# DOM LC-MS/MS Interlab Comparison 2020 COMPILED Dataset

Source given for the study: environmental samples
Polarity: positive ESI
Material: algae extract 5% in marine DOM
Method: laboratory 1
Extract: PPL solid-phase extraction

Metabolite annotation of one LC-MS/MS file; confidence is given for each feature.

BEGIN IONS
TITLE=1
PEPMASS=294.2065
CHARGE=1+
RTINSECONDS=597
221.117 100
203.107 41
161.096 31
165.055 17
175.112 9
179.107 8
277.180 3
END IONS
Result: The ion is C17H28NO3+. Likely class: Benzene and substituted derivatives.
Fragment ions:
- 221.117 C13H17O3+ (C4H11N lost)
- 179.107 C11H15O2+
- 175.112 C12H15O+
- 165.055 C9H9O3+
- 161.096 C11H13O+

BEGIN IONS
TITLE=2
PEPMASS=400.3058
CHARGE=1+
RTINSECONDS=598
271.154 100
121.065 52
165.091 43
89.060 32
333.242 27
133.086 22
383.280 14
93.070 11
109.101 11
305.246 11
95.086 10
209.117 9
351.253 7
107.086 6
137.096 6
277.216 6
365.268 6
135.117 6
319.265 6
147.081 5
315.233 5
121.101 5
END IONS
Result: The ion is C22H42NO5+. Likely class: Benzene and substituted derivatives.
Fragment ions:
- 383.280 C22H39O5+ (NH3 lost)
- 365.268 C22H37O4+ (H2O + NH3 lost)
- 351.253 C21H35O4+ (CH7NO lost)
- 333.242 C21H33O3+ (CH9NO2 lost)
- 315.233 C21H31O2+ (CH11NO3 lost)
- 271.154 C14H23O5+
- 209.117 C12H17O3+
- 165.091 C10H13O2+
- 147.081 C10H11O+
- 137.096 C9H13O+
- 135.117 C10H15+
- 121.101 C9H13+
- 121.065 C8H9O+
- 109.101 C8H13+
- 107.086 C8H11+
- 95.086 C7H11+
- 93.070 C7H9+

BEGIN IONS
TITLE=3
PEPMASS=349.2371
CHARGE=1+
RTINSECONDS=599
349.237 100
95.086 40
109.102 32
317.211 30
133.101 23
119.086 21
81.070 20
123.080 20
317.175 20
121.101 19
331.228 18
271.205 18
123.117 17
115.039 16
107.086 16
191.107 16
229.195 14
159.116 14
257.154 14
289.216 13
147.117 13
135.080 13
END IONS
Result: The ion is C21H33O4+.
Fragment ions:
- 349.237 C21H33O4+ (precursor)
- 331.228 C21H31O3+ (H2O lost)
- 317.211 C20H29O3+ (CH4O lost)
- 289.216 C19H29O2+ (C2H4O2 lost)
- 271.205 C19H27O+ (C2H6O3 lost)
- 229.195 C17H25+
- 191.107 C12H15O2+
- 159.116 C12H15+
- 147.117 C11H15+
- 135.080 C9H11O+
- 133.101 C10H13+
- 123.117 C9H15+
- 123.080 C8H11O+
- 121.101 C9H13+
- 119.086 C9H11+
- 115.039 C5H7O3+
- 109.102 C8H13+
- 107.086 C8H11+
- 95.086 C7H11+
- 81.070 C6H9+
